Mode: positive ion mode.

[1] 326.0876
+++ above 30% of base peak: 164.0343 [C8H6NO3+]
++ 10-30%: 136.0394 [C7H6NO2+]
+ below 10%: 85.0285 [C4H5O2+]
Which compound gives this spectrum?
Ion C14H16NO8+, likely [M+H]+ of C14H15NO8; structure open. Estimated probability 0.93. Observed at 78 s.
Chance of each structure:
DIBOA + O-Hex, O=C1C(OC2OC(CO)C(O)C(O)C2O)Oc2ccccc2N1O as [M+H-H2O]+, p=0.06
O=C1Nc2c(OC3OC(CO)C(O)C(O)C3O)cccc2C1=O as [M+H]+ (in silico), p=0.04
O=C1Nc2ccc(OC3OC(CO)C(O)C(O)C3O)cc2C1=O as [M+H]+ (in silico), p=0.03
something else, p=0.87

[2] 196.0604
+++ above 30% of base peak: 123.0441 [C7H7O2+ (loss of C2H3NO2)],139.0629 [C7H9NO2+•],140.0707 [C7H10NO2+ (loss of C2O2)],150.0551 [C8H8NO2+ (loss of CH2O2)],178.0500 [C9H8NO3+ (loss of H2O)]
++ 10-30%: 95.0492 [C6H7O+],122.0601 [C7H8NO+ (loss of C2H2O3)],196.0605 [precursor]
+ below 10%: 124.0394 [C6H6NO2+ (loss of C3H4O2)],168.0660 [C8H10NO3+ (loss of CO)]
Which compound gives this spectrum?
Ion formula C9H10NO4+; adduct and structure open. Estimated probability 1.00. Observed at 80 s.

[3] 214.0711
+++ above 30% of base peak: 139.0629 [C7H9NO2+•],140.0707 [C7H10NO2+ (loss of C2H2O3)],178.0500 [C9H8NO3+ (loss of 2 H2O)],196.0606 [C9H10NO4+ (loss of H2O)]
++ 10-30%: 122.0601 [C7H8NO+ (loss of C2H4O4)],123.0441 [C7H7O2+ (loss of C2H5NO3)],150.0551 [C8H8NO2+ (loss of CH2O2 + H2O)],168.0656 [C8H10NO3+ (loss of CH2O2)]
+ below 10%: 95.0492 [C6H7O+],108.0442
Which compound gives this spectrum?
Ion C9H12NO5+, likely [M+H]+ of C9H11NO5; structure open. Estimated probability 1.00. Observed at 81 s.

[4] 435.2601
+++ above 30% of base peak: 100.0758 [C5H10NO+],129.1386 [C7H17N2+],147.0441 [C9H7O2+],171.1492 [C9H19N2O+],391.2709 [C21H35N4O3+ (loss of CO2)]
++ 10-30%: 112.1123 [C7H14N+],204.1032,245.2337 [C12H29N4O+]
+ below 10%: 275.1760 [C16H23N2O2+],317.1844
Best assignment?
Ion C22H35N4O5+, likely [M+H]+ of C22H34N4O5; structure open. Likely class: Cinnamic acids and derivatives. Estimated probability 0.91. Observed at 82 s.
Chance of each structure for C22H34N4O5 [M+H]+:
NCCCN(CCCCNCCCNC(=O)CC(=O)O)C(=O)C=Cc1ccc(O)cc1 (in silico), p=0.09
O=C(O)CC(=O)NCCCNCCCCNCCCNC(=O)C=Cc1ccc(O)cc1 (in silico), p=0.05
something else, p=0.86

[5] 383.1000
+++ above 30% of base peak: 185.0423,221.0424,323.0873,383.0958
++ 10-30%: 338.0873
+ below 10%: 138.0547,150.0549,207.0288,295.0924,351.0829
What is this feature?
No annotation. Observed at 83 s.

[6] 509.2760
+++ above 30% of base peak: 112.1121 [C7H14N+],129.1387 [C7H17N2+],364.1183 [C21H18NO5+],509.2762 [precursor]
++ 10-30%: 435.1917 [C25H27N2O5+ (loss of C3H10N2)]
+ below 10%: 84.0809 [C5H10N+],155.1180 [C8H15N2O+],265.0498,307.0595 [C18H11O5+],492.2495 [C28H34N3O5+ (loss of NH3)]
Annotation?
Ion C28H37N4O5+, likely [M+H]+ of C28H36N4O5; structure open. Estimated probability 0.98. Observed at 84 s.

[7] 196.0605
+++ above 30% of base peak: 123.0441 [C7H7O2+ (loss of C2H3NO2)],139.0629 [C7H9NO2+•],140.0707 [C7H10NO2+ (loss of C2O2)],150.0551 [C8H8NO2+ (loss of CH2O2)],178.0500 [C9H8NO3+ (loss of H2O)]
++ 10-30%: 95.0492 [C6H7O+],122.0600 [C7H8NO+ (loss of C2H2O3)],196.0606 [precursor]
+ below 10%: 136.0395 [C7H6NO2+ (loss of C2H4O2)],168.0661 [C8H10NO3+ (loss of CO)]
Best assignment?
Ion formula C9H10NO4+; adduct and structure open. Estimated probability 1.00. Observed at 86 s.

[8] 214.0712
+++ above 30% of base peak: 123.0441 [C7H7O2+ (loss of C2H5NO3)],139.0629 [C7H9NO2+•],140.0707 [C7H10NO2+ (loss of C2H2O3)],178.0500 [C9H8NO3+ (loss of 2 H2O)],196.0606 [C9H10NO4+ (loss of H2O)]
++ 10-30%: 122.0601 [C7H8NO+ (loss of C2H4O4)],150.0552 [C8H8NO2+ (loss of CH2O2 + H2O)],168.0657 [C8H10NO3+ (loss of CH2O2)]
+ below 10%: 95.0492 [C6H7O+],108.0445
Best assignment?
Ion C9H12NO5+, likely [M+H]+ of C9H11NO5; structure open. Estimated probability 1.00. Observed at 87 s.

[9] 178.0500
+++ above 30% of base peak: 150.0551 [C8H8NO2+ (loss of CO)],178.0499 [precursor]
++ 10-30%: 122.0601 [C7H8NO+ (loss of C2O2)],135.0314 [C7H5NO2+•]
+ below 10%: 91.0543,95.0492 [C6H7O+ (loss of C3HNO2)],119.0494 [C8H7O+ (loss of CHNO2)],141.0545
Best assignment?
Ion formula C9H8NO3+; adduct and structure open. Estimated probability 1.00. Observed at 88 s.

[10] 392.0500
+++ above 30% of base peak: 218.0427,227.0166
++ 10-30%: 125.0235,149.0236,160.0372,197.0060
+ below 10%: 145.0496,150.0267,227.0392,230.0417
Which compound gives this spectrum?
Unassigned. Observed at 88 s.

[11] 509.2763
+++ above 30% of base peak: 112.1121 [C7H14N+],129.1387 [C7H17N2+],509.2761 [precursor]
++ 10-30%: 140.0683,364.1185 [C21H18NO5+],435.1910 [C25H27N2O5+ (loss of C3H10N2)]
+ below 10%: 84.0808 [C5H10N+],155.1182 [C8H15N2O+],307.0591,492.2480 [C28H34N3O5+ (loss of NH3)]
What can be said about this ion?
Ion C28H37N4O5+, likely [M+H]+ of C28H36N4O5; structure open. Estimated probability 0.97. Observed at 90 s.

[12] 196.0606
+++ above 30% of base peak: 123.0441 [C7H7O2+ (loss of C2H3NO2)],139.0629 [C7H9NO2+•],140.0706 [C7H10NO2+ (loss of C2O2)],150.0551 [C8H8NO2+ (loss of CH2O2)],178.0500 [C9H8NO3+ (loss of H2O)]
++ 10-30%: 95.0492 [C6H7O+],122.0601 [C7H8NO+ (loss of C2H2O3)],196.0607 [precursor]
+ below 10%: 108.0443 [C6H6NO+ (loss of C3H4O3)],168.0658 [C8H10NO3+ (loss of CO)]
Which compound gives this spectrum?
Ion formula C9H10NO4+; adduct and structure open. Estimated probability 1.00. Observed at 92 s.

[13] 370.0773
+++ above 30% of base peak: 138.0550 [C7H8NO2+],166.0500 [C8H8NO3+]
++ 10-30%: 110.0601 [C6H8NO+]
+ below 10%: 87.0078 [C3H3O3+],95.0128 [C5H3O2+],141.0182,178.0499 [C9H8NO3+],194.0447
Identity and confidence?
Ion formula C15H16NO10+; adduct and structure open. Estimated probability 0.97. Observed at 94 s.

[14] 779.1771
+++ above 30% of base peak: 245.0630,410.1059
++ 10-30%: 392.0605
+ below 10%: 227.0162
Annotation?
Not annotated. Observed at 94 s.

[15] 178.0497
+++ above 30% of base peak: 150.0551 [C8H8NO2+ (loss of CO)],178.0499 [precursor]
++ 10-30%: 122.0602 [C7H8NO+ (loss of C2O2)]
+ below 10%: 91.0546,95.0492 [C6H7O+ (loss of C3HNO2)],119.0493 [C8H7O+ (loss of CHNO2)],135.0316,141.0544,146.0320
Annotation?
Ion formula C9H8NO3+; adduct and structure open. Estimated probability 1.00. Observed at 97 s.

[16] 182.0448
+++ above 30% of base peak: 164.0342 [C8H6NO3+ (loss of H2O)]
++ 10-30%: 80.0496 [C5H6N+],136.0393 [C7H6NO2+ (loss of CH2O2)]
+ below 10%: 108.0443 [C6H6NO+ (loss of C2H2O3)]
Annotation?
Ion formula C8H8NO4+; adduct and structure open. Estimated probability 1.00. Observed at 99 s.

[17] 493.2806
+++ above 30% of base peak: 493.2808 [precursor]
++ 10-30%: 155.1180 [C8H15N2O+],265.0855 [C17H13O3+],348.1237 [C21H18NO4+],405.1812 [C24H25N2O4+ (loss of C4H12N2)],476.2547 [C28H34N3O4+ (loss of NH3)]
+ below 10%: 112.1120 [C7H14N+],229.2021 [C11H25N4O+],322.1441 [C20H20NO3+],422.2075 [C24H28N3O4+ (loss of C4H9N)]
Identity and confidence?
Ion C28H37N4O4+, likely [M+H]+ of C28H36N4O4; structure open. Estimated probability 0.99. Observed at 100 s.

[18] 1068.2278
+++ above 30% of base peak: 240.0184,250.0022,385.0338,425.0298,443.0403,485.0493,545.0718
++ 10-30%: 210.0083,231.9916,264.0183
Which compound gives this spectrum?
Unknown. Observed at 101 s.

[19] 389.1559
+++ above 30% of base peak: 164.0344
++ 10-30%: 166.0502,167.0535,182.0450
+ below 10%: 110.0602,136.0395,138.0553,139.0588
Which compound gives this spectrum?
Not annotated. Observed at 102 s.

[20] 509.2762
+++ above 30% of base peak: 509.2760 [precursor]
++ 10-30%: 98.0965 [C6H12N+],155.1180 [C8H15N2O+],229.2025 [C11H25N4O+],267.0648 [C16H11O4+],281.0805 [C17H13O4+]
+ below 10%: 84.0809 [C5H10N+],100.0757 [C5H10NO+],112.1121 [C7H14N+],480.2493 [C27H34N3O5+ (loss of CH3N)]
Annotation?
Ion C28H37N4O5+, likely [M+H]+ of C28H36N4O5; structure open. Estimated probability 0.99. Observed at 103 s.

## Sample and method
Organism: Zea mays, Bacillus subtilis
Instrument: Q-Exactive
Preparation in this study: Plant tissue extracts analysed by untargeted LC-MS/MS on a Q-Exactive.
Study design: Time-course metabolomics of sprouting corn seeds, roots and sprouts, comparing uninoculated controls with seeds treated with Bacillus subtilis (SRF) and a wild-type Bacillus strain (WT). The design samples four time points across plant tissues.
This injection: material: sprout; time: time point T4
Project: Corn Time Laps II
Keywords: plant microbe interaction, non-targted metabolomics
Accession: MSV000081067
